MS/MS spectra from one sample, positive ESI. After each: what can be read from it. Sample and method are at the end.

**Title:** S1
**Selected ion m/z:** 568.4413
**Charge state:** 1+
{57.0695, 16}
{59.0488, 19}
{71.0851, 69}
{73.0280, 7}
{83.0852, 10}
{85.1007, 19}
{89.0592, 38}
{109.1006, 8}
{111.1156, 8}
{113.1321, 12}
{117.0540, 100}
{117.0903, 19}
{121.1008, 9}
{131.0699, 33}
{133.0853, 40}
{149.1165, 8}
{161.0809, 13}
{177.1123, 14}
C29H62NO9+; most likely C29H58O9 as [M+NH4]+. No structure assigned. Retention time: 10.9 min.
Peak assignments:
- 57.0695 = C4H9+
- 59.0488 = C3H7O+
- 71.0851 = C5H11+
- 73.0280 = C3H5O2+
- 83.0852 = C6H11+
- 85.1007 = C6H13+
- 89.0592 = C4H9O2+
- 109.1006 = C8H13+
- 111.1156 = C8H15+
- 113.1321 = C8H17+
- 117.0540 = C5H9O3+
- 117.0903 = C6H13O2+
- 121.1008 = C9H13+
- 131.0699 = C6H11O3+
- 133.0853 = C6H13O3+
- 149.1165 = C7H17O3+
- 161.0809 = C7H13O4+
- 177.1123 = C8H17O4+

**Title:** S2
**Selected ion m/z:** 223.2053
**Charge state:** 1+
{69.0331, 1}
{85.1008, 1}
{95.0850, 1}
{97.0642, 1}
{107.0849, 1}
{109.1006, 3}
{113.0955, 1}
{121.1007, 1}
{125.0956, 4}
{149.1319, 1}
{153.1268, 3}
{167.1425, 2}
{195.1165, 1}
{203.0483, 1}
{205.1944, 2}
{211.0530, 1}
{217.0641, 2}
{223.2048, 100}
C15H27O+; most likely C15H26O as [M+H]+. No structure assigned. Retention time: 10.1 min.
Peak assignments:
- 69.0331 = C4H5O+ loss of C11H22
- 85.1008 = C6H13+ loss of C9H14O
- 95.0850 = C7H11+ loss of C8H16O
- 97.0642 = C6H9O+ loss of C9H18
- 107.0849 = C8H11+ loss of C7H16O
- 109.1006 = C8H13+ loss of C7H14O
- 113.0955 = C7H13O+ loss of C8H14
- 121.1007 = C9H13+ loss of C6H14O
- 125.0956 = C8H13O+ loss of C7H14
- 149.1319 = C11H17+ loss of C4H10O
- 153.1268 = C10H17O+ loss of C5H10
- 167.1425 = C11H19O+ loss of C4H8
- 205.1944 = C15H25+ loss of H2O
- 223.2048 = C15H27O+ (precursor)

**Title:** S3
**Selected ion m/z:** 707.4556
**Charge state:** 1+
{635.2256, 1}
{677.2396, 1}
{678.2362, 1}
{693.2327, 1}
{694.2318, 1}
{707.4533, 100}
Not annotated. Retention time: 9.4 min.

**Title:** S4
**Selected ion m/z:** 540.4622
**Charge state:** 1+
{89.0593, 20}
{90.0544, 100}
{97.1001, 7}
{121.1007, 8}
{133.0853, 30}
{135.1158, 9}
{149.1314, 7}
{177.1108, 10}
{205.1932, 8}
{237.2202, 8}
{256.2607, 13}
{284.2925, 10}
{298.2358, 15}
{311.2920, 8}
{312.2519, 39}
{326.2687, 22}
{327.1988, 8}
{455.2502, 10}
C32H62NO5+; most likely C32H61NO5 as [M+H]+. No structure assigned. Likely class: Carboxylic acids and derivatives. Retention time: 12.8 min.
Peak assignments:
- 90.0544 = C3H8NO2+
- 97.1001 = C7H13+
- 121.1007 = C9H13+
- 135.1158 = C10H15+
- 149.1314 = C11H17+
- 205.1932 = C15H25+
- 237.2202 = C16H29O+
- 298.2358 = C17H32NO3+
- 312.2519 = C18H34NO3+

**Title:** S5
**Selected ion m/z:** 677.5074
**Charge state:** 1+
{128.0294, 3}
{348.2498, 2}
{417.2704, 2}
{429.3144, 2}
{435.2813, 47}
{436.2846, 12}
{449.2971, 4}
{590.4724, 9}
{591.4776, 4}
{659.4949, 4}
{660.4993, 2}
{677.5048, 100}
C37H70N2NaO7+; most likely C37H70N2O7 as [M+Na]+. No structure assigned. Retention time: 12.7 min.
Peak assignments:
- 417.2704 = C22H38N2NaO4+
- 435.2813 = C22H40N2NaO5+
- 449.2971 = C23H42N2NaO5+
- 590.4724 = C34H65NNaO5+ loss of C3H5NO2
- 659.4949 = C37H68N2NaO6+ loss of H2O
- 677.5048 = C37H70N2NaO7+ (precursor)
Candidates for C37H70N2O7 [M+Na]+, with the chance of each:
- CC(C)CCCCCCCCCCCC(=O)OC(CCCCCCCCCCCC(C)C)CC(=O)NCC(=O)NC(CO)C(=O)O (0.48)
- NAGlySer 15:0/17:0, CCCCCCCCCCCCCCC(=O)OC(CCCCCCCC)CCCCCCCC(=O)NCC(=O)NC(CO)C(=O)O (0.07)
- CCCC(C)CCCCCCCCCC(CC(=O)NCC(=O)NC(CO)C(=O)O)OC(=O)CCCCCCCCCCCC(C)C (0.05)
- other (0.40)

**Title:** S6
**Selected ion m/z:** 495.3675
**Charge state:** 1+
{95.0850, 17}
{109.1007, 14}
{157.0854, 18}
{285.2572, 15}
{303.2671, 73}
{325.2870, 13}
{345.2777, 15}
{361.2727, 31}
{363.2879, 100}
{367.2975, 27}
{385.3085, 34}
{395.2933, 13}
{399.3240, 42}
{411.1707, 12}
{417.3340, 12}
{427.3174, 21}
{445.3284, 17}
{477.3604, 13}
C29H51O6+; most likely C29H50O6 as [M+H]+. No structure assigned. Retention time: 11.2 min.
Peak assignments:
- 95.0850 = C7H11+
- 109.1007 = C8H13+
- 157.0854 = C8H13O3+
- 285.2572 = C21H33+
- 303.2671 = C21H35O+ loss of C8H16O5
- 345.2777 = C23H37O2+ loss of C6H14O4
- 361.2727 = C23H37O3+ loss of C6H14O3
- 363.2879 = C23H39O3+ loss of C6H12O3
- 367.2975 = C26H39O+ loss of C3H12O5
- 385.3085 = C26H41O2+ loss of C3H10O4
- 395.2933 = C27H39O2+ loss of C2H12O4
- 399.3240 = C27H43O2+ loss of C2H8O4
- 417.3340 = C27H45O3+ loss of C2H6O3
- 445.3284 = C28H45O4+ loss of CH6O2

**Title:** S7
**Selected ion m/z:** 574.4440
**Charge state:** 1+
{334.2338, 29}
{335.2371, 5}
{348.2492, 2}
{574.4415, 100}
C33H61NNaO5+; most likely C33H61NO5 as [M+Na]+. No structure assigned. Likely class: Carboxylic acids and derivatives. Retention time: 12.5 min.
Peak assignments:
- 334.2338 = C18H33NNaO3+
- 348.2492 = C19H35NNaO3+
- 574.4415 = C33H61NNaO5+ (precursor)
Candidates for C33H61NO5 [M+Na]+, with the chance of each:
- CC(C)CCCCCCCC=CCCC(=O)OC(CCCCCCCCCCC(C)C)CC(=O)NCC(=O)O (0.24)
- 2-[8-[(Z)-pentadec-9-enoyl]oxyhexadecanoylamino]acetic acid, CCCCCC=CCCCCCCCC(=O)OC(CCCCCCCC)CCCCCCC(=O)NCC(=O)O (0.13)
- other (0.63)

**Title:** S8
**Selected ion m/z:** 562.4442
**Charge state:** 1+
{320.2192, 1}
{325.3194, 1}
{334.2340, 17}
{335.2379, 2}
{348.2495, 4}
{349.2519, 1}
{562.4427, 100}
C32H61NNaO5+; most likely C32H61NO5 as [M+Na]+. No structure assigned. Retention time: 12.7 min.
Peak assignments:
- 320.2192 = C17H31NNaO3+
- 334.2340 = C18H33NNaO3+
- 348.2495 = C19H35NNaO3+
- 562.4427 = C32H61NNaO5+ (precursor)
Candidates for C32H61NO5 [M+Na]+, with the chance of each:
- 2-(8-tetradecanoyloxyhexadecanoylamino)acetic acid, CCCCCCCCCCCCCC(=O)OC(CCCCCCCC)CCCCCCC(=O)NCC(=O)O (0.14)
- CC(C)CCCCCCCCCCC(=O)OC(CCCCCCCCCCC(C)C)CC(=O)NCC(=O)O (0.07)
- CCCCCCCCCCCCCC(=O)OC(CCCCCCCCCCCCC)CC(=O)NCC(=O)O (in silico) (0.06)
- other (0.73)

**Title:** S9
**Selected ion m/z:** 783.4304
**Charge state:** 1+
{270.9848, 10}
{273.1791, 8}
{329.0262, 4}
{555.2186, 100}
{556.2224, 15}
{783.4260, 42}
No confident match or formula. Retention time: 12.3 min.

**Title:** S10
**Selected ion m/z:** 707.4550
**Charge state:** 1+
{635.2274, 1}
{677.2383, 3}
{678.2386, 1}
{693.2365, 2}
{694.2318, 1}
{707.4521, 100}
Not annotated. Retention time: 9.4 min.

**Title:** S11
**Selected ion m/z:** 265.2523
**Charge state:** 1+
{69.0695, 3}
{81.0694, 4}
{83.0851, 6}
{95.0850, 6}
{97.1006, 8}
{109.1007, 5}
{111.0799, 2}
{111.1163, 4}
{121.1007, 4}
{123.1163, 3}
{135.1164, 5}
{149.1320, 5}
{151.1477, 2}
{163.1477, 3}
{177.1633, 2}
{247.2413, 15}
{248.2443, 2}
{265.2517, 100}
Composition C18H33O+; not identified further. Retention time: 10.6 min.
Peak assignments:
- 69.0695 = C5H9+ loss of C13H24O
- 81.0694 = C6H9+ loss of C12H24O
- 83.0851 = C6H11+ loss of C12H22O
- 95.0850 = C7H11+ loss of C11H22O
- 97.1006 = C7H13+ loss of C11H20O
- 109.1007 = C8H13+ loss of C10H20O
- 111.0799 = C7H11O+ loss of C11H22
- 111.1163 = C8H15+ loss of C10H18O
- 121.1007 = C9H13+ loss of C9H20O
- 123.1163 = C9H15+ loss of C9H18O
- 135.1164 = C10H15+ loss of C8H18O
- 149.1320 = C11H17+ loss of C7H16O
- 151.1477 = C11H19+ loss of C7H14O
- 163.1477 = C12H19+ loss of C6H14O
- 177.1633 = C13H21+ loss of C5H12O
- 247.2413 = C18H31+ loss of H2O
- 265.2517 = C18H33O+ (precursor)

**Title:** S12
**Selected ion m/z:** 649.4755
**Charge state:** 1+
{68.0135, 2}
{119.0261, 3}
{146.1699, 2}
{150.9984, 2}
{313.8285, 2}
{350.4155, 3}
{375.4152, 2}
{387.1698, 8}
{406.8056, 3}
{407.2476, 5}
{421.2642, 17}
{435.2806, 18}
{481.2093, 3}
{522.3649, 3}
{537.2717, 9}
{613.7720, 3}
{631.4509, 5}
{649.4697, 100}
No annotation. Retention time: 12.1 min.

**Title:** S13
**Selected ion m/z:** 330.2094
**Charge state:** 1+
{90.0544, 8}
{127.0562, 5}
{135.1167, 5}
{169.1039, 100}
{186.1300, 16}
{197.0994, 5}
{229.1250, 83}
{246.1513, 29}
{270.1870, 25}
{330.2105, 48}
C17H32NO3S+; most likely C17H31NO3S as [M+H]+. No structure assigned. Likely class: Carboxylic acids and derivatives. Retention time: 9.6 min.
Peak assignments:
- 90.0544 = C3H8NO2+
- 127.0562 = C7H11S+
- 135.1167 = C10H15+ loss of C7H17NO3S
- 169.1039 = C10H17S+ loss of C7H15NO3
- 186.1300 = C10H20NS+ loss of C7H12O3
- 197.0994 = C11H17OS+ loss of C6H15NO2
- 229.1250 = C12H21O2S+ loss of C5H11NO
- 246.1513 = C12H24NO2S+ loss of C5H8O
- 270.1870 = C15H28NOS+ loss of C2H4O2
- 330.2105 = C17H32NO3S+ (precursor)

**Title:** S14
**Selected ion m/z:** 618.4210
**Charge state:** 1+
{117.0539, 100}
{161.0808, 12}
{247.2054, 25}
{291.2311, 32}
C32H60NO10+; most likely C32H56O10 as [M+NH4]+. No structure assigned. Likely class: Phenol ethers. Retention time: 10.2 min.
Peak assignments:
- 117.0539 = C5H9O3+
- 161.0808 = C7H13O4+
- 247.2054 = C17H27O+
- 291.2311 = C19H31O2+
Candidates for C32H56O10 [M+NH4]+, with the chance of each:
- CCCCCCCCCc1ccc(OCCOCCOCCOCCOCCOCCOCCOCC(=O)OC)cc1 (0.48)
- CCCCCCCCCc1ccc(OCCOCCOCCOCCOCCOCCOCCOCCC(=O)O)cc1 (0.24)
- other (0.28)

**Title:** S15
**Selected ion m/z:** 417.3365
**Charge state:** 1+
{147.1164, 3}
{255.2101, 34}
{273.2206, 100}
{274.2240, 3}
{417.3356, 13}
Putatively Tigogenin (C27H44O3, [M+H]+): CC1CCC2(OC1)OC1CC3C4CCC5CC(O)CCC5(C)C4CCC3(C)C1C2C. Retention time: 11.3 min.
Peak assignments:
- 147.1164 = C11H15+
- 255.2101 = C19H27+ loss of C8H18O3
- 273.2206 = C19H29O+ loss of C8H16O2
- 417.3356 = C27H45O3+ (precursor)

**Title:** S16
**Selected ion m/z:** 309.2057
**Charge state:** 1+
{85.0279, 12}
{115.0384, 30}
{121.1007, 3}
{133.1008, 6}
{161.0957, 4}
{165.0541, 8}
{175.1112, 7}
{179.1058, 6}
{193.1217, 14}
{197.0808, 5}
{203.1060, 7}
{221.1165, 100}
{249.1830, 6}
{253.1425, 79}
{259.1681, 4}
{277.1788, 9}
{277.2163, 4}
Composition C18H29O4+; not identified further. Retention time: 9.4 min.
Peak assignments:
- 85.0279 = C4H5O2+
- 115.0384 = C5H7O3+ loss of C13H22O
- 133.1008 = C10H13+ loss of C8H16O4
- 165.0541 = C9H9O3+ loss of C9H20O
- 175.1112 = C12H15O+ loss of C6H14O3
- 179.1058 = C11H15O2+ loss of C7H14O2
- 193.1217 = C12H17O2+ loss of C6H12O2
- 197.0808 = C10H13O4+ loss of C8H16
- 221.1165 = C13H17O3+ loss of C5H12O
- 249.1830 = C16H25O2+ loss of C2H4O2
- 253.1425 = C14H21O4+ loss of C4H8
- 277.1788 = C17H25O3+ loss of CH4O

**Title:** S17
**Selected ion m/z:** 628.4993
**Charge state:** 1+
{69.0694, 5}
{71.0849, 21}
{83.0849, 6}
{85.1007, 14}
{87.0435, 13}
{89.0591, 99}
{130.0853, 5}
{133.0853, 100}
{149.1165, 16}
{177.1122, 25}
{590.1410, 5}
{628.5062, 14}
Composition C32H70NO10+; not identified further. Retention time: 10.7 min.
Peak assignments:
- 69.0694 = C5H9+
- 71.0849 = C5H11+
- 83.0849 = C6H11+
- 85.1007 = C6H13+
- 87.0435 = C4H7O2+
- 89.0591 = C4H9O2+
- 133.0853 = C6H13O3+
- 149.1165 = C7H17O3+
- 177.1122 = C8H17O4+

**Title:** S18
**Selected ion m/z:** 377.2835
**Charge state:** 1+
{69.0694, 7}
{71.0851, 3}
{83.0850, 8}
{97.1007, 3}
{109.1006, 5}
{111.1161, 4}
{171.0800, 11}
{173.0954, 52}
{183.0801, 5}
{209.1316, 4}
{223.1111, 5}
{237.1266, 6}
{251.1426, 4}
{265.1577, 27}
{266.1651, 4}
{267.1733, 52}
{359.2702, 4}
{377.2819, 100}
Composition C27H37O+; not identified further. Retention time: 11.4 min.
Peak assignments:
- 69.0694 = C5H9+
- 71.0851 = C5H11+
- 83.0850 = C6H11+
- 97.1007 = C7H13+
- 109.1006 = C8H13+
- 111.1161 = C8H15+
- 171.0800 = C12H11O+
- 173.0954 = C12H13O+
- 183.0801 = C13H11O+ loss of C14H26
- 209.1316 = C16H17+ loss of C11H20O
- 223.1111 = C16H15O+ loss of C11H22
- 237.1266 = C17H17O+ loss of C10H20
- 251.1426 = C18H19O+ loss of C9H18
- 265.1577 = C19H21O+ loss of C8H16
- 267.1733 = C19H23O+ loss of C8H14
- 377.2819 = C27H37O+ (precursor)

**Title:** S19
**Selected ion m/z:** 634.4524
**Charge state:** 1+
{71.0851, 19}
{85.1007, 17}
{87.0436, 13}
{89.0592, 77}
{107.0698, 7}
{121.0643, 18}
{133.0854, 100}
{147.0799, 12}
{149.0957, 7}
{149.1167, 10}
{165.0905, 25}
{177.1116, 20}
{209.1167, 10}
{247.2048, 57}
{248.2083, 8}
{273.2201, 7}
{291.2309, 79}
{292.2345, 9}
Composition C33H64NO10+; not identified further. Likely class: Phenol ethers. Retention time: 9.9 min.
Peak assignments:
- 71.0851 = C5H11+
- 85.1007 = C6H13+
- 87.0436 = C4H7O2+
- 89.0592 = C4H9O2+
- 107.0698 = C4H11O3+
- 121.0643 = C8H9O+
- 133.0854 = C6H13O3+
- 147.0799 = C10H11O+
- 149.0957 = C10H13O+
- 149.1167 = C7H17O3+
- 165.0905 = C10H13O2+
- 177.1116 = C8H17O4+
- 209.1167 = C12H17O3+
- 247.2048 = C17H27O+
- 273.2201 = C19H29O+
- 291.2309 = C19H31O2+

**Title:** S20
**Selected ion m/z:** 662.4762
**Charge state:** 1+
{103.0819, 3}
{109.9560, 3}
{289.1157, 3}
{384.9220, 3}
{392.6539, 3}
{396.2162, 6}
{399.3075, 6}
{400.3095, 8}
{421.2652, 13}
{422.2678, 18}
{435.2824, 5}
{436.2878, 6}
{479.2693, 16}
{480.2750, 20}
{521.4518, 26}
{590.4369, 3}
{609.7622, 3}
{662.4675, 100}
Lipid: PE 30:1 (C35H68NO8P, [M+H]+). Retention time: 11.9 min.

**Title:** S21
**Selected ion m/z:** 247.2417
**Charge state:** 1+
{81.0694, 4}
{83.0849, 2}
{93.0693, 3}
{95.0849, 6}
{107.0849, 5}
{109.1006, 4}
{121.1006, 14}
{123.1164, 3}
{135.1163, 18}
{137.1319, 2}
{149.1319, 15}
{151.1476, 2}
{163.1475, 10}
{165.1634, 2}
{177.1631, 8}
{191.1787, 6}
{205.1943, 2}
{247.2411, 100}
Composition C18H31+; not identified further. Retention time: 10.6 min.
Peak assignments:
- 81.0694 = C6H9+ loss of C12H22
- 83.0849 = C6H11+ loss of C12H20
- 93.0693 = C7H9+ loss of C11H22
- 95.0849 = C7H11+ loss of C11H20
- 107.0849 = C8H11+ loss of C10H20
- 109.1006 = C8H13+ loss of C10H18
- 121.1006 = C9H13+ loss of C9H18
- 123.1164 = C9H15+ loss of C9H16
- 135.1163 = C10H15+ loss of C8H16
- 137.1319 = C10H17+ loss of C8H14
- 149.1319 = C11H17+ loss of C7H14
- 151.1476 = C11H19+ loss of C7H12
- 163.1475 = C12H19+ loss of C6H12
- 165.1634 = C12H21+ loss of C6H10
- 177.1631 = C13H21+ loss of C5H10
- 191.1787 = C14H23+ loss of C4H8
- 205.1943 = C15H25+ loss of C3H6
- 247.2411 = C18H31+ (precursor)

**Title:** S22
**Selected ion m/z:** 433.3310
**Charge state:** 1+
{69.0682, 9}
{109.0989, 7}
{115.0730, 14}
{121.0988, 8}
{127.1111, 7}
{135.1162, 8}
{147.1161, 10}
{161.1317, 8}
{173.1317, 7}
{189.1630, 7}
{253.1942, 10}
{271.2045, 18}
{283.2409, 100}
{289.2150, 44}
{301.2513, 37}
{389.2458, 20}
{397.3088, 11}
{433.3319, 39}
Composition C27H45O4+; not identified further. Retention time: 9.6 min.
Peak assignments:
- 127.1111 = C8H15O+
- 135.1162 = C10H15+
- 147.1161 = C11H15+
- 161.1317 = C12H17+
- 173.1317 = C13H17+
- 189.1630 = C14H21+
- 271.2045 = C19H27O+ loss of C8H18O3
- 283.2409 = C21H31+ loss of C6H14O4
- 289.2150 = C19H29O2+ loss of C8H16O2
- 301.2513 = C21H33O+ loss of C6H12O3
- 397.3088 = C27H41O2+ loss of 2 H2O
- 433.3319 = C27H45O4+ (precursor)

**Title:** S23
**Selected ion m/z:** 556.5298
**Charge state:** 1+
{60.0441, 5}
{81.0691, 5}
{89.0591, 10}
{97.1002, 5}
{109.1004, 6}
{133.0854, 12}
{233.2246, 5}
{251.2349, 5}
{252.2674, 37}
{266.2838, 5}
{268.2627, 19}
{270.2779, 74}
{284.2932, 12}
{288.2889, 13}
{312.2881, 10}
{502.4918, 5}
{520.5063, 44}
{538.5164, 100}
C34H70NO4+; most likely C34H69NO4 as [M+H]+. No structure assigned. Likely class: Sphingolipids. Retention time: 13.0 min.
Peak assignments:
- 60.0441 = C2H6NO+
- 81.0691 = C6H9+
- 97.1002 = C7H13+
- 109.1004 = C8H13+
- 233.2246 = C17H29+
- 251.2349 = C17H31O+
- 252.2674 = C17H34N+
- 266.2838 = C18H36N+
- 268.2627 = C17H34NO+
- 270.2779 = C17H36NO+
- 284.2932 = C18H38NO+
- 288.2889 = C17H38NO2+
- 312.2881 = C19H38NO2+
- 520.5063 = C34H66NO2+ loss of 2 H2O
- 538.5164 = C34H68NO3+ loss of H2O

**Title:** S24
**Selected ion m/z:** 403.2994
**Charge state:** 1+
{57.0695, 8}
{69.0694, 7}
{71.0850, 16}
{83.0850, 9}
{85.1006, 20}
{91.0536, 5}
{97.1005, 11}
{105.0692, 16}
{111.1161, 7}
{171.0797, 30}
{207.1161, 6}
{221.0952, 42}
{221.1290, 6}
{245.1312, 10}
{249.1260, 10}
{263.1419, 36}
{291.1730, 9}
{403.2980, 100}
Formula only (level 4): ion C29H39O+; adduct uncertain. Retention time: 11.6 min.
Peak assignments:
- 57.0695 = C4H9+
- 69.0694 = C5H9+
- 71.0850 = C5H11+
- 83.0850 = C6H11+
- 85.1006 = C6H13+
- 91.0536 = C7H7+
- 97.1005 = C7H13+
- 105.0692 = C8H9+
- 111.1161 = C8H15+
- 171.0797 = C12H11O+
- 207.1161 = C16H15+ loss of C13H24O
- 221.0952 = C16H13O+ loss of C13H26
- 245.1312 = C19H17+ loss of C10H22O
- 249.1260 = C18H17O+ loss of C11H22
- 263.1419 = C19H19O+ loss of C10H20
- 291.1730 = C21H23O+ loss of C8H16
- 403.2980 = C29H39O+ (precursor)

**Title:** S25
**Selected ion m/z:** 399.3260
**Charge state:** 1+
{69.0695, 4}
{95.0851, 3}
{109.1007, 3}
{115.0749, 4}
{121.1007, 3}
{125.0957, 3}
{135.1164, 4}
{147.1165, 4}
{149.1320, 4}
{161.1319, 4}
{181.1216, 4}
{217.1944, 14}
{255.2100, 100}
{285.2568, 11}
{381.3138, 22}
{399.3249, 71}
C27H43O2+; most likely C27H42O2 as [M+H]+. No structure assigned. Retention time: 11.3 min.
Peak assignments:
- 135.1164 = C10H15+
- 161.1319 = C12H17+
- 181.1216 = C11H17O2+
- 217.1944 = C16H25+ loss of C11H18O2
- 255.2100 = C19H27+ loss of C8H16O2
- 285.2568 = C21H33+ loss of C6H10O2
- 381.3138 = C27H41O+ loss of H2O
- 399.3249 = C27H43O2+ (precursor)
Candidates, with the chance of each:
- CC1CCC2(OC1)OC1C=C3C4CCC5CCCCC5(C)C4CCC3(C)C1C2C as [M+H]+ (0.30)
- Tigogenin, CC1CCC2(OC1)OC1CC3C4CCC5CC(O)CCC5(C)C4CCC3(C)C1C2C as [M+H-H2O]+ (0.20)
- CC1C2C(CC3C4CC=C5CCCCC5(C)C4CCC32C)OC12CCC(C)(C)O2 as [M+H]+ (0.03)
- other (0.47)

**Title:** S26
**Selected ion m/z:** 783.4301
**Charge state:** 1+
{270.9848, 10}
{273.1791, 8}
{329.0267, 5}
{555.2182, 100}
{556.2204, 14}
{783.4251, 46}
Unassigned. Retention time: 12.3 min.

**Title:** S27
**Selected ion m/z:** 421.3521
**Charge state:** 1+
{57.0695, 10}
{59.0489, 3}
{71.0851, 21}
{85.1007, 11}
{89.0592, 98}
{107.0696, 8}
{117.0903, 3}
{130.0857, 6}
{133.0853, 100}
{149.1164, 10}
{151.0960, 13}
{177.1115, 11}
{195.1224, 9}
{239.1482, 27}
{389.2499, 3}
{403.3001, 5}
C23H49O6+; most likely C23H48O6 as [M+H]+. No structure assigned. Retention time: 10.4 min.
Peak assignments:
- 57.0695 = C4H9+
- 71.0851 = C5H11+
- 85.1007 = C6H13+
- 107.0696 = C4H11O3+
- 149.1164 = C7H17O3+
- 151.0960 = C6H15O4+
- 195.1224 = C8H19O5+
- 239.1482 = C10H23O6+ loss of C13H26
Candidates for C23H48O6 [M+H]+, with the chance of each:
- 2-[2-[2-[2-(2-tridecoxyethoxy)ethoxy]ethoxy]ethoxy]ethanol, CCCCCCCCCCCCCOCCOCCOCCOCCOCCO (0.30)
- other (0.70)

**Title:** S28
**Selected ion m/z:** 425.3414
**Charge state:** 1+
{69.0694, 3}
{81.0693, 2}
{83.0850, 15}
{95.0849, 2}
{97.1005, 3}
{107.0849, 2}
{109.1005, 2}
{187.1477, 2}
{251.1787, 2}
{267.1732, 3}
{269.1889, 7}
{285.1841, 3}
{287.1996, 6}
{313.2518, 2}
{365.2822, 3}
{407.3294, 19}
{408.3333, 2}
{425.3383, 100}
Composition C29H45O2+; not identified further. Retention time: 11.2 min.
Peak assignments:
- 69.0694 = C5H9+
- 81.0693 = C6H9+
- 83.0850 = C6H11+
- 95.0849 = C7H11+
- 97.1005 = C7H13+
- 107.0849 = C8H11+
- 109.1005 = C8H13+
- 187.1477 = C14H19+
- 251.1787 = C19H23+ loss of C10H22O2
- 267.1732 = C19H23O+ loss of C10H22O
- 269.1889 = C19H25O+ loss of C10H20O
- 285.1841 = C19H25O2+ loss of C10H20
- 287.1996 = C19H27O2+ loss of C10H18
- 313.2518 = C22H33O+ loss of C7H12O
- 365.2822 = C26H37O+ loss of C3H8O
- 407.3294 = C29H43O+ loss of H2O
- 425.3383 = C29H45O2+ (precursor)

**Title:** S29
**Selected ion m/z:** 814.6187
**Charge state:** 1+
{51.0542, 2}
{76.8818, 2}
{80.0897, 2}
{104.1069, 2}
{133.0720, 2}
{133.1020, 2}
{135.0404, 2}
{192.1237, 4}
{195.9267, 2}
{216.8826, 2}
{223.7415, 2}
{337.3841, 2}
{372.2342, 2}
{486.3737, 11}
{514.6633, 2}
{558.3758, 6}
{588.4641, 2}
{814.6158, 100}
Not annotated. Retention time: 12.9 min.

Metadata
Source given for the study: environmental samples
MS platform: LTQ Orbitrap Elite
Sample metadata: setting: pier ocean water; material: seawater or river water; latitude and longitude as deposited: 32.58 N, 117.14 W; site: Imperial Beach; extract: PPL solid-phase extraction; method: LC-MS/MS positive mode, LTQ Orbitrap Elite
Study: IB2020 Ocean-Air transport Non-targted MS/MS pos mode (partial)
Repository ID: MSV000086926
